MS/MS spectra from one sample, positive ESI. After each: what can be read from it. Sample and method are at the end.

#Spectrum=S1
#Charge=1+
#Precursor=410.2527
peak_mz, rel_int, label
67.0545, 712, C5H7+
79.0544, 853, C6H7+
81.0700, 925, C6H9+
91.0542, 890, C7H7+
93.0698, 999, C7H9+
95.0491, 557, C6H7O+
95.0855, 691, C7H11+
105.0698, 914, C8H9+
107.0490, 578, C7H7O+
107.0855, 599, C8H11+
109.0647, 806, C7H9O+
117.0698, 768, C9H9+
119.0854, 694, C9H11+
129.0697, 593, C10H9+
131.0855, 804, C10H11+
133.1010, 599, C10H13+
143.0854, 553, C11H11+
151.1117, 549, C10H15O+
-> Ion formula C22H36NO6+; adduct and structure open. Retention time: 3.0 min.
Ranked candidates for C22H32O6 [M+NH4]+: 14% CCC=CCC=CCC=CC=CC1CC(C(CC=CCCC(=O)O)OO)OO1 | 10% 11-Hydroperoxy-H4-neuroprostane, CCC=CCC=CCC=CCC(C=CC1C2CC(OO2)C1CCC(=O)O)OO | 76% none of these

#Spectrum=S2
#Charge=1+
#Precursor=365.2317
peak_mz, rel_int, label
57.0339, 675, 
67.0545, 546, C5H7+
79.0544, 649, C6H7+
81.0700, 938, C6H9+
91.0542, 618, C7H7+
93.0698, 723, C7H9+
95.0854, 579, C7H11+
101.0596, 555, 
105.0698, 642, C8H9+
109.0647, 534, C7H9O+
117.0698, 584, C9H9+
119.0854, 793, C9H11+
129.0546, 547, 
131.0854, 760, C10H11+
135.0803, 560, C9H11O+
145.1011, 520, C11H13+
149.0961, 569, C10H13O+
365.2307, 999, C21H33O5+ precursor
-> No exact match. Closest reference: 7-hydroxy-1,4a-dimethyl-9-oxo-7-propan-2-yl-2,3,4,4b,5,6,10,10a-octahydrophenanthrene-1-carboxylic acid, CC(C)C1(O)C=C2C(=O)CC3C(C)(C(=O)O)CCCC3(C)C2CC1 ([M+H]+ 335.2217), shifted by +30.0106 (+CH2O). 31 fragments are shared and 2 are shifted. Likely C21H32O5, observed as [M+H]+. The formula is firmer than the structure. Retention time: 3.4 min.

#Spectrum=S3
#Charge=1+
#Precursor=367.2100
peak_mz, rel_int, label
67.0545, 733, C5H7+
79.0543, 766, C6H7+
81.0700, 999, C6H9+
91.0541, 766, C7H7+
93.0698, 999, C7H9+
95.0854, 955, C7H11+
105.0698, 823, C8H9+
107.0490, 660, C7H7O+
107.0854, 706, C8H11+
109.0647, 797, C7H9O+
117.0697, 589, C9H9+
119.0854, 727, C9H11+
121.0647, 590, C8H9O+
131.0854, 728, C10H11+
145.1011, 616, C11H13+
147.0803, 608, C10H11O+
149.0961, 576, C10H13O+
331.1898, 688, 
-> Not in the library, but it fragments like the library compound (CC1C2=CC(=O)OC2(O)CC2C1C(O)CC1C(C)(CO)CCCC21C) offset by +15.9949 = +O. 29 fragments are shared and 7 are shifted. Formula C20H30O6, [M+H]+. Treat the relationship as a lead only. Retention time: 3.0 min.

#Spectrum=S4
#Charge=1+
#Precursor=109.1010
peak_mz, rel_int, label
55.0547, 67, C4H7+ (C4H6 lost)
65.0389, 22, 
67.0545, 999, C5H7+ (C3H6 lost)
68.0579, 26, 
69.0701, 36, 
77.9987, 21, 
79.0543, 68, C6H7+ (C2H6 lost)
81.0336, 23, 
81.0700, 340, C6H9+ (C2H4 lost)
86.0063, 26, 
87.0041, 248, 
96.0093, 40, 
107.0855, 42, 
109.1012, 980, C8H13+ precursor
-> Ion formula C8H13+; adduct and structure open. Retention time: 2.8 min.

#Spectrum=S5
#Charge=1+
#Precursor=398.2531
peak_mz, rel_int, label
59.0496, 845, C3H7O+
67.0545, 536, C5H7+
79.0544, 606, C6H7+
81.0336, 497, C5H5O+
81.0700, 595, C6H9+
91.0542, 572, C7H7+
93.0699, 515, C7H9+
95.0491, 421, C6H7O+
95.0855, 448, C7H11+
105.0698, 999, C8H9+
107.0491, 490, C7H7O+
117.0698, 490, C9H9+
119.0855, 568, C9H11+
123.0803, 732, C8H11O+
131.0855, 502, C10H11+
147.0803, 436, C10H11O+
151.0754, 438, C9H11O2+
161.0961, 429, C11H13O+
-> Ion C21H36NO6+, likely [M+NH4]+ of C21H32O6; structure open. Retention time: 3.4 min.

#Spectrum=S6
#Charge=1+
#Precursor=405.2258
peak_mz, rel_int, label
57.0339, 192, C3H5O+
67.0546, 176, C5H7+
79.0544, 252, C6H7+
81.0700, 283, C6H9+
91.0542, 205, C7H7+
93.0699, 248, C7H9+
105.0699, 227, C8H9+
107.0491, 291, C7H7O+
109.0648, 350, C7H9O+
117.0698, 205, C9H9+
119.0855, 186, C9H11+
121.0648, 193, C8H9O+
129.0547, 191, C6H9O3+
131.0855, 190, C10H11+
135.0804, 188, C9H11O+
147.0804, 184, C10H11O+
387.2164, 294, C23H31O5+ (H2O lost)
405.2256, 999, C23H33O6+ precursor
-> Level 4: C23H33O6+. Retention time: 2.8 min.

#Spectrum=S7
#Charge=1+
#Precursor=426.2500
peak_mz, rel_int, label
67.0545, 702, C5H7+
79.0543, 725, C6H7+
81.0700, 999, C6H9+
83.0492, 516, C5H7O+
91.0542, 782, C7H7+
93.0698, 905, C7H9+
95.0490, 515, C6H7O+
95.0855, 585, C7H11+
105.0698, 739, C8H9+
107.0491, 654, C7H7O+
107.0855, 536, C8H11+
109.0648, 745, C7H9O+
117.0698, 604, C9H9+
119.0855, 654, C9H11+
121.0647, 538, C8H9O+
131.0855, 661, C10H11+
135.0803, 530, C9H11O+
147.0803, 519, C10H11O+
-> Best ion formula, uncertain: C22H36NO7+. Retention time: 3.1 min.

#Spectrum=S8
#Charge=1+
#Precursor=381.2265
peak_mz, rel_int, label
67.0545, 222, C5H7+
71.0494, 393, C4H7O+
79.0544, 453, C6H7+
81.0700, 444, C6H9+
91.0542, 240, C7H7+
93.0698, 507, C7H9+
95.0490, 219, C6H7O+
95.0855, 304, C7H11+
105.0698, 324, C8H9+
107.0491, 430, C7H7O+
109.0647, 398, C7H9O+
111.0440, 224, C6H7O2+
119.0855, 233, C9H11+
121.0647, 999, C8H9O+
123.0804, 254, C8H11O+
123.1167, 238, C9H15+
131.0854, 249, C10H11+
149.0597, 573, C9H9O2+
-> Ion formula C21H33O6+; adduct and structure open. Retention time: 3.4 min.

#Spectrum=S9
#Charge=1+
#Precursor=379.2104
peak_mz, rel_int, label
67.0545, 216, C5H7+
79.0544, 307, C6H7+
81.0700, 393, C6H9+
91.0542, 248, C7H7+
93.0698, 405, C7H9+
95.0855, 225, C7H11+
105.0699, 254, C8H9+
107.0491, 286, C7H7O+
109.0648, 352, C7H9O+
117.0698, 219, C9H9+
119.0854, 245, C9H11+
121.0647, 396, C8H9O+
129.0546, 220, C6H9O3+
131.0855, 261, C10H11+
135.0803, 203, C9H11O+
149.0961, 256, C10H13O+
161.0959, 230, C11H13O+
379.2100, 999, C21H31O6+ precursor
-> Ion C21H31O6+, likely [M+H]+ of C21H30O6; structure open. Retention time: 2.8 min.

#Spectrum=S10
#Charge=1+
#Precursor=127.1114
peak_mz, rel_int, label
67.0545, 205, C5H7+ (C3H8O lost)
69.0701, 293, C5H9+ (C3H6O lost)
71.0494, 77, C4H7O+ (C4H8 lost)
81.0336, 106, 
81.0700, 98, C6H9+ (C2H6O lost)
82.0652, 61, 
84.0150, 56, 
84.9597, 48, 
93.0202, 34, 
109.0284, 266, 
109.1012, 999, C8H13+ (H2O lost)
110.1045, 43, 
127.1117, 47, C8H15O+ precursor
-> Ion formula C8H15O+; adduct and structure open. Retention time: 2.8 min.
Ranked candidates for C8H14O [M+H]+: 8% sulcatone, CC(=O)CCC=C(C)C | 5% 5-Octen-2-one, CCC=CCCC(C)=O | 5% 5-Methyl-5-hepten-2-one, CC=C(C)CCC(C)=O | 82% none of these

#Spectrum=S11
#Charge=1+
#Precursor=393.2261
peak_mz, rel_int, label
67.0545, 554, C5H7+
79.0543, 736, C6H7+
81.0700, 790, C6H9+
91.0541, 678, C7H7+
93.0698, 999, C7H9+
95.0854, 565, C7H11+
105.0698, 779, C8H9+
107.0491, 621, C7H7O+
107.0854, 606, C8H11+
109.0647, 812, C7H9O+
117.0697, 516, C9H9+
119.0854, 676, C9H11+
131.0854, 696, C10H11+
133.1011, 491, C10H13+
135.0803, 525, C9H11O+
137.0596, 789, C8H9O2+
145.1011, 486, C11H13+
393.2250, 591, C22H33O6+ precursor
-> Ion C22H33O6+, likely [M+H]+ of C22H32O6; structure open. Retention time: 3.3 min.

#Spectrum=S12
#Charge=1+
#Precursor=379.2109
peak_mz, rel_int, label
67.0545, 246, C5H7+
79.0543, 283, C6H7+
81.0699, 319, C6H9+
91.0541, 277, C7H7+
93.0698, 275, C7H9+
105.0698, 273, C8H9+
107.0490, 999, C7H7O+
109.0647, 357, C7H9O+
119.0855, 380, C9H11+
133.1010, 242, C10H13+
137.0596, 302, C8H9O2+
143.0855, 263, C11H11+
145.0647, 315, C10H9O+
147.0803, 248, C10H11O+
161.0959, 503, C11H13O+
171.0803, 345, C12H11O+
175.1116, 265, C12H15O+
189.0908, 443, C12H13O2+
-> Ion formula C21H31O6+; adduct and structure open. Retention time: 3.2 min.

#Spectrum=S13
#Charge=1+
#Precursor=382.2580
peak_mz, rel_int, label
57.0339, 617, C3H5O+
67.0545, 692, C5H7+
79.0543, 776, C6H7+
81.0699, 999, C6H9+
93.0698, 894, C7H9+
95.0854, 728, C7H11+
105.0698, 731, C8H9+
109.0647, 642, C7H9O+
117.0698, 681, C9H9+
119.0854, 848, C9H11+
121.0647, 787, C8H9O+
129.0697, 617, C10H9+
131.0854, 800, C10H11+
133.1010, 658, C10H13+
145.1010, 757, C11H13+
159.1167, 739, C12H15+
183.1166, 620, C14H15+
297.1840, 871, C20H25O2+ (CH11NO3 lost)
-> Ion formula C21H36NO5+; adduct and structure open. Retention time: 3.4 min.

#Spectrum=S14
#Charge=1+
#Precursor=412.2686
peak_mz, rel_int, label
67.0545, 651, C5H7+
79.0543, 866, C6H7+
81.0336, 472, C5H5O+
81.0700, 886, C6H9+
91.0541, 795, C7H7+
93.0698, 999, C7H9+
95.0490, 495, C6H7O+
95.0854, 593, C7H11+
105.0698, 817, C8H9+
107.0490, 532, C7H7O+
107.0855, 557, C8H11+
109.0647, 687, C7H9O+
117.0698, 680, C9H9+
119.0854, 771, C9H11+
129.0697, 520, C10H9+
131.0854, 776, C10H11+
143.0853, 502, C11H11+
145.1010, 521, C11H13+
-> Ion C22H38NO6+, likely [M+NH4]+ of C22H34O6; structure open. Retention time: 3.4 min.

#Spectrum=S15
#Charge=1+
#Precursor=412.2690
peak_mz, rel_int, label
67.0545, 415, C5H7+
79.0544, 528, C6H7+
81.0700, 812, C6H9+
91.0542, 417, C7H7+
93.0699, 551, C7H9+
95.0491, 382, C6H7O+
95.0855, 396, C7H11+
105.0699, 426, C8H9+
107.0490, 360, C7H7O+
107.0854, 380, C8H11+
109.0648, 999, C7H9O+
117.0698, 438, C9H9+
119.0855, 405, C9H11+
121.0648, 457, C8H9O+
131.0855, 496, C10H11+
143.0854, 360, C11H11+
147.0804, 369, C10H11O+
161.0959, 341, C11H13O+
-> Ion formula C22H38NO6+; adduct and structure open. Retention time: 2.7 min.

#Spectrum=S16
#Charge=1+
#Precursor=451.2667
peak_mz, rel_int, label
67.0545, 204, C5H7+
79.0544, 233, C6H7+
81.0336, 174, C5H5O+
81.0700, 279, C6H9+
91.0542, 262, C7H7+
93.0699, 302, C7H9+
95.0855, 192, C7H11+
105.0698, 217, C8H9+
107.0491, 194, C7H7O+
107.0855, 162, C8H11+
109.0648, 240, C7H9O+
117.0698, 194, C9H9+
118.0861, 195, 
119.0854, 185, C9H11+
131.0855, 248, C10H11+
133.1011, 165, C10H13+
145.1012, 159, C11H13+
451.2687, 999, C25H39O7+ precursor
-> Ion formula C25H39O7+; adduct and structure open. Retention time: 3.1 min.

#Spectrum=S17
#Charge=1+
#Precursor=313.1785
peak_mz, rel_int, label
79.0544, 455, C6H7+
81.0700, 424, C6H9+
91.0542, 397, C7H7+
93.0698, 433, C7H9+
95.0855, 433, C7H11+
105.0698, 508, C8H9+
107.0855, 999, C8H11+
109.0647, 365, C7H9O+
117.0698, 332, C9H9+
119.0855, 434, C9H11+
129.0698, 308, C10H9+
131.0855, 365, C10H11+
143.0854, 371, C11H11+
147.0804, 330, C10H11O+
183.1167, 329, C14H15+
211.1119, 330, C15H15O+
295.1683, 761, C20H23O2+ (H2O lost)
313.1801, 990, C20H25O3+ precursor
-> Ion formula C20H25O3+; adduct and structure open. Retention time: 2.7 min.

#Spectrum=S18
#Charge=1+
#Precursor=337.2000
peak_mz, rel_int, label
67.0545, 531, C5H7+
79.0544, 530, C6H7+
81.0700, 999, C6H9+
91.0542, 500, C7H7+
93.0699, 664, C7H9+
95.0855, 541, C7H11+
105.0698, 485, C8H9+
107.0855, 486, C8H11+
109.0647, 736, C7H9O+
117.0698, 389, C9H9+
119.0854, 515, C9H11+
131.0855, 522, C10H11+
133.1011, 357, C10H13+
135.0804, 339, C9H11O+
145.1012, 360, C11H13+
147.0805, 485, C10H11O+
301.2140, 389, 
337.1988, 514, C19H29O5+ precursor
-> Ion formula C19H29O5+; adduct and structure open. Retention time: 3.0 min.

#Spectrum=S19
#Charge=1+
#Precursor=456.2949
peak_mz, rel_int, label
67.0545, 655, C5H7+
69.0701, 621, C5H9+
79.0544, 812, C6H7+
81.0336, 524, C5H5O+
81.0700, 881, C6H9+
91.0542, 804, C7H7+
93.0698, 881, C7H9+
97.0647, 524, C6H9O+
105.0698, 706, C8H9+
107.0491, 544, C7H7O+
107.0855, 516, C8H11+
109.0647, 999, C7H9O+
117.0698, 732, C9H9+
119.0854, 594, C9H11+
129.0698, 518, C10H9+
131.0855, 850, C10H11+
135.0803, 570, C9H11O+
147.0804, 537, C10H11O+
-> Ion C24H42NO7+, likely [M+NH4]+ of C24H38O7; structure open. Retention time: 3.3 min.

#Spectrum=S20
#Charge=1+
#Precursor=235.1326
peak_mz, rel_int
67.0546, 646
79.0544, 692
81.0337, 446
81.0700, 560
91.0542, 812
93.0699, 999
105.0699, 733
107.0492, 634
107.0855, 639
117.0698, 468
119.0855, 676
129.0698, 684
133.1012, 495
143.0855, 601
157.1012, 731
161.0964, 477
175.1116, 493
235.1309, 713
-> No confident match or formula. Retention time: 3.1 min.

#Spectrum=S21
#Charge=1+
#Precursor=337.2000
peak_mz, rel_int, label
67.0546, 565, C5H7+
79.0544, 572, C6H7+
81.0700, 839, C6H9+
91.0542, 664, C7H7+
93.0698, 739, C7H9+
95.0491, 737, C6H7O+
95.0854, 608, C7H11+
105.0698, 719, C8H9+
109.0647, 554, C7H9O+
117.0698, 662, C9H9+
119.0855, 999, C9H11+
131.0854, 663, C10H11+
135.0804, 566, C9H11O+
143.0856, 645, C11H11+
145.1011, 579, C11H13+
161.0960, 753, C11H13O+
169.1011, 523, C13H13+
287.1632, 546, 
-> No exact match. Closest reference: 11-Ketotestosterone, CC12CCC(=O)C=C1CCC1C2C(=O)CC2(C)C(O)CCC12 ([M+H]+ 303.1955), shifted by +34.0055 (+H2O2). 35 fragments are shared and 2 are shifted. That gives C19H28O5 ([M+H]+). The scaffold is a hypothesis. Retention time: 3.3 min.

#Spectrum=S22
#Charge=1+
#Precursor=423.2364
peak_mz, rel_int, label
67.0545, 699, C5H7+
71.0494, 481, C4H7O+
79.0543, 444, C6H7+
81.0336, 429, C5H5O+
81.0700, 547, C6H9+
91.0542, 385, C7H7+
93.0698, 475, C7H9+
95.0491, 584, C6H7O+
95.0855, 480, C7H11+
105.0698, 407, C8H9+
107.0491, 386, C7H7O+
109.0648, 400, C7H9O+
113.0596, 619, C6H9O2+
119.0855, 341, C9H11+
131.0854, 350, C10H11+
133.1011, 407, C10H13+
135.0804, 347, C9H11O+
423.2364, 999, C23H35O7+ precursor
-> Best ion formula, uncertain: C23H35O7+. Retention time: 3.1 min.

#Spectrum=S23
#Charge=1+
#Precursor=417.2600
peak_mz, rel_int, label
67.0546, 708, C5H7+
69.0702, 448, C5H9+
79.0544, 862, C6H7+
81.0700, 790, C6H9+
91.0542, 853, C7H7+
93.0699, 999, C7H9+
95.0491, 431, C6H7O+
95.0855, 631, C7H11+
105.0699, 699, C8H9+
107.0491, 607, C7H7O+
107.0855, 579, C8H11+
109.0648, 476, C7H9O+
117.0698, 610, C9H9+
119.0855, 644, C9H11+
131.0855, 663, C10H11+
133.1011, 493, C10H13+
135.0804, 610, C9H11O+
137.0597, 706, C8H9O2+
-> Ion formula C25H37O5+; adduct and structure open. Retention time: 3.0 min.

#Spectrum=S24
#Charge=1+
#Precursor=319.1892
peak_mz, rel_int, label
67.0545, 689, C5H7+
79.0544, 670, C6H7+
81.0700, 999, C6H9+
91.0541, 686, C7H7+
93.0699, 757, C7H9+
95.0491, 446, C6H7O+
95.0855, 490, C7H11+
105.0698, 741, C8H9+
107.0855, 521, C8H11+
109.0648, 749, C7H9O+
117.0698, 575, C9H9+
119.0855, 597, C9H11+
129.0699, 515, C10H9+
131.0855, 741, C10H11+
133.1011, 550, C10H13+
143.0855, 622, C11H11+
157.1011, 438, C12H13+
319.1911, 436, C19H27O4+ precursor
-> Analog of 9-hydroxy-1,4a-dimethyl-7-propan-2-yl-2,3,4,9,10,10a-hexahydrophenanthrene-1-carboxylic acid (CC(C)c1ccc2c(c1)C(O)CC1C(C)(C(=O)O)CCCC21C); mass difference +1.9793, +O -CH2. (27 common, 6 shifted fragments) So [M+H]+ of C19H26O4. The link is tentative. Retention time: 2.9 min.

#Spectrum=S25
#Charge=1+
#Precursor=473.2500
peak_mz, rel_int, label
67.0546, 52, C5H7+
79.0544, 54, C6H7+
81.0700, 119, C6H9+
91.0542, 58, C7H7+
93.0699, 70, C7H9+
95.0855, 50, C7H11+
105.0699, 55, C8H9+
107.0855, 38, C8H11+
117.0697, 52, C9H9+
119.0854, 50, C9H11+
121.1010, 35, C9H13+
127.0753, 39, C7H11O2+
131.0855, 67, C10H11+
133.1011, 37, C10H13+
145.1011, 44, C11H13+
201.1118, 62, C10H17O4+
385.1985, 69, C21H30NaO5+ (C4H8O2 lost)
473.2507, 999, C25H38NaO7+ precursor
-> Best ion formula, uncertain: C25H38NaO7+. This ion alone may not settle the call. Retention time: 3.3 min.

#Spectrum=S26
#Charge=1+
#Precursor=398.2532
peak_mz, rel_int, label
67.0545, 590, C5H7+
79.0544, 733, C6H7+
81.0700, 999, C6H9+
91.0542, 722, C7H7+
93.0698, 825, C7H9+
95.0491, 529, C6H7O+
95.0855, 765, C7H11+
105.0698, 707, C8H9+
107.0855, 627, C8H11+
109.0648, 797, C7H9O+
117.0698, 596, C9H9+
119.0854, 676, C9H11+
123.0804, 515, C8H11O+
129.0697, 518, C10H9+
131.0855, 652, C10H11+
133.1011, 604, C10H13+
137.0597, 907, C8H9O2+
145.1011, 509, C11H13+
-> Ion C21H36NO6+, likely [M+NH4]+ of C21H32O6; structure open. Retention time: 2.9 min.

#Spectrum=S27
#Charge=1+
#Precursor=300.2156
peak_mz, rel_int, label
60.0812, 67, C3H10N+
69.0701, 51, C5H9+
81.0700, 21, 
85.0285, 999, C4H5O2+
89.0597, 22, 
95.0855, 22, 
111.1168, 23, 
121.1011, 24, 
139.1116, 96, C9H15O+
144.1017, 28, 
157.0494, 28, 
157.1223, 36, 
241.1432, 242, C13H21O4+ (C3H9N lost)
300.2162, 468, C16H30NO4+ precursor
-> CAR 9:1, C16H29NO4, [M+H]+; acylcarnitine by its class-specific fragments. Double-bond position and branching are not determined. Retention time: 2.7 min.

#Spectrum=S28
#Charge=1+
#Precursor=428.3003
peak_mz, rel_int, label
67.0545, 758, C5H7+
69.0701, 551, C5H9+
79.0543, 859, C6H7+
81.0700, 999, C6H9+
91.0542, 809, C7H7+
93.0698, 920, C7H9+
95.0491, 560, C6H7O+
95.0854, 706, C7H11+
105.0698, 775, C8H9+
107.0490, 567, C7H7O+
107.0854, 540, C8H11+
109.0647, 854, C7H9O+
117.0697, 628, C9H9+
119.0855, 766, C9H11+
131.0854, 753, C10H11+
133.1010, 523, C10H13+
137.0596, 556, C8H9O2+
145.1011, 522, C11H13+
-> Ion C23H42NO6+, likely [M+NH4]+ of C23H38O6; structure open. Retention time: 3.3 min.

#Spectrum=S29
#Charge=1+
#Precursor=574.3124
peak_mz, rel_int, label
60.0812, 52, C3H10N+
86.0964, 206, C5H12N+
104.1069, 696, C5H14NO+
124.9998, 66, C2H6O4P+
138.0550, 35, 
184.0732, 999, C5H15NO4P+
185.0771, 25, 
556.3032, 35, 
574.3097, 48, C28H49NO9P+ precursor
-> Ion C28H49NO9P+, likely [M+H]+ of C28H48NO9P; structure open. Retention time: 3.1 min.

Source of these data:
Source given for the study: environmental samples
MS platform: Q Exactive
Preparation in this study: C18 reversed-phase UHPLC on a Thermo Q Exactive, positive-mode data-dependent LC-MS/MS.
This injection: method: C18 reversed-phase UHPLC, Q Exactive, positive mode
Data set: EMP 500 Metabolomics
